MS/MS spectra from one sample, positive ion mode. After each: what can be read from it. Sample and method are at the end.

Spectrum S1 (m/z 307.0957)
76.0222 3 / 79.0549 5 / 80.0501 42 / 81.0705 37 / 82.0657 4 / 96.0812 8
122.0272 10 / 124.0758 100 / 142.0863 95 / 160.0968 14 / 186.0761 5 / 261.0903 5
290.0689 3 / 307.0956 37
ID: Likely formula C11H18N2O6S ([M+H]+, ion C11H19N2O6S+). Class: Carboxylic acids and derivatives. Estimated probability 0.87. RT 4.0 min.
Peak formulas, by exact mass: 307.0956 precursor; 261.0903 C10H17N2O4S+ (loss of CH2O2); 186.0761 C8H12NO4+; 160.0968 C7H14NO3+; 142.0863 C7H12NO2+; 124.0758 C7H10NO+; 122.0272 C3H8NO2S+; 96.0812 C6H10N+; 81.0705 C6H9+; 80.0501 C5H6N+; 79.0549 C6H7+

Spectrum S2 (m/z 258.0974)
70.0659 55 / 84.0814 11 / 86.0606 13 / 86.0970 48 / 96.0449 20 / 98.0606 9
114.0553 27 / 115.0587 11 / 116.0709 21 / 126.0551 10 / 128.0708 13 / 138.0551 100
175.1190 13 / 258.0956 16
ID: Ion formula C11H16NO6+; adduct and structure open. Estimated probability 0.93. RT 4.0 min.
Peak formulas, by exact mass: 258.0956 precursor; 138.0551 C7H8NO2+; 128.0708 C6H10NO2+; 126.0551 C6H8NO2+; 116.0709 C5H10NO2+; 114.0553 C5H8NO2+; 98.0606 C5H8NO+; 96.0449 C5H6NO+; 86.0970 C5H12N+; 86.0606 C4H8NO+; 84.0814 C5H10N+; 70.0659 C4H8N+

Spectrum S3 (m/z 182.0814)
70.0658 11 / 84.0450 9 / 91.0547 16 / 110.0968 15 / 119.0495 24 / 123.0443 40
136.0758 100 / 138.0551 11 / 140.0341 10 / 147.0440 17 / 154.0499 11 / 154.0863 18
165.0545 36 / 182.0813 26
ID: Formula C9H11NO3, ion [M+H]+. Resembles Tyrosine (Oc1ccc(CC(N)C(=O)O)cc1) but not peak for peak; possibly an isomer. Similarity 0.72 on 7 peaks. RT 4.0 min.
Peak formulas, by exact mass: 182.0813 precursor; 165.0545 C9H9O3+ (loss of NH3); 147.0440 C9H7O2+ (loss of H2O + NH3); 136.0758 C8H10NO+ (loss of CH2O2); 123.0443 C7H7O2+ (loss of C2H5NO); 119.0495 C8H7O+ (loss of CH5NO2); 91.0547 C7H7+ (loss of C2H5NO3)

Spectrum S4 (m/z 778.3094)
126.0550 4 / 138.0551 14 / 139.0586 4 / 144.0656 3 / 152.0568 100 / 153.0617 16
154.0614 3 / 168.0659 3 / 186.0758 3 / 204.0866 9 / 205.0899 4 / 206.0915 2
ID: No confident match or formula. RT 4.0 min.

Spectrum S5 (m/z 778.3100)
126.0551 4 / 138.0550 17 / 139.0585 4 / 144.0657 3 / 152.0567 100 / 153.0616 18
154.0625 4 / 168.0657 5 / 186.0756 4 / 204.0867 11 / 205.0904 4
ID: Unknown. RT 4.2 min.

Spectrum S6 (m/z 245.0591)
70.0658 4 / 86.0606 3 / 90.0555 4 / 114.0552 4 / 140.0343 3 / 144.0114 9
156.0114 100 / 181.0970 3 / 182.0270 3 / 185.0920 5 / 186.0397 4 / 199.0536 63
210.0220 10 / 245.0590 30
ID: Likely formula C9H12N2O4S ([M+H]+, ion C9H13N2O4S+). Class: Carboxylic acids and derivatives. Estimated probability 0.97. RT 4.2 min.
Peak formulas, by exact mass: 245.0590 precursor; 210.0220 C9H8NO3S+ (loss of H2O + NH3); 199.0536 C8H11N2O2S+ (loss of CH2O2); 185.0920 C8H13N2O3+ (loss of COS); 156.0114 C6H6NO2S+ (loss of C3H7NO2); 144.0114 C5H6NO2S+; 114.0552 C5H8NO2+; 90.0555 C3H8NO2+; 70.0658 C4H8N+

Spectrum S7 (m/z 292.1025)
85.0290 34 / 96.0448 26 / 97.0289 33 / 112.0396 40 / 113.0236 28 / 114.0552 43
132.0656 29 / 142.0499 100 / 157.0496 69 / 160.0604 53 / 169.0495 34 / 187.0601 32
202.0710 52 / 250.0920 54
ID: Ion formula C11H18NO8+; adduct and structure open. Estimated probability 1.00. RT 4.3 min.
Peak formulas, by exact mass: 250.0920 C9H16NO7+ (loss of C2H2O); 202.0710 C8H12NO5+ (loss of C3H6O3); 187.0601 C8H11O5+; 169.0495 C8H9O4+; 160.0604 C6H10NO4+; 157.0496 C7H9O4+; 142.0499 C6H8NO3+; 132.0656 C5H10NO3+; 114.0552 C5H8NO2+; 113.0236 C5H5O3+; 112.0396 C5H6NO2+; 97.0289 C5H5O2+; 96.0448 C5H6NO+; 85.0290 C4H5O2+

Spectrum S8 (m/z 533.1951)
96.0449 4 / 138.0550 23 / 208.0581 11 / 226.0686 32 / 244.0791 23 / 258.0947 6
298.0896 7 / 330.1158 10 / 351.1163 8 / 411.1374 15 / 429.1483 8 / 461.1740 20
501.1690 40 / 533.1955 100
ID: Likely formula C20H34N2O13 ([M+Na]+, ion C20H34N2NaO13+). Class: Organooxygen compounds. Estimated probability 0.99. RT 4.3 min.
Candidates for C20H34N2O13 [M+Na]+, with the chance of each: COC1OC(CO)C(OC2OC(CO)C(O)C(O)C2NC(C)=O)C(OC(C)C(=O)O)C1NC(C)=O (in silico) (18%); something else (82%)
Peak formulas, by exact mass: 533.1955 precursor; 501.1690 C19H30N2NaO12+ (loss of CH4O); 461.1740 C17H30N2NaO11+ (loss of C3H4O2); 429.1483 C16H26N2NaO10+; 411.1374 C16H24N2NaO9+; 351.1163 C14H20N2NaO7+; 330.1158 C12H21NNaO8+; 298.0896 C11H17NNaO7+; 258.0947 C9H17NNaO6+; 244.0791 C8H15NNaO6+; 226.0686 C8H13NNaO5+; 208.0581 C8H11NNaO4+; 138.0550 C7H8NO2+; 96.0449 C5H6NO+

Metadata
Source: Streptomyces clavuligerus
Acquired on: Q Exactive
Run details: extract: methanol; genotype: nocE overexpression
Dataset: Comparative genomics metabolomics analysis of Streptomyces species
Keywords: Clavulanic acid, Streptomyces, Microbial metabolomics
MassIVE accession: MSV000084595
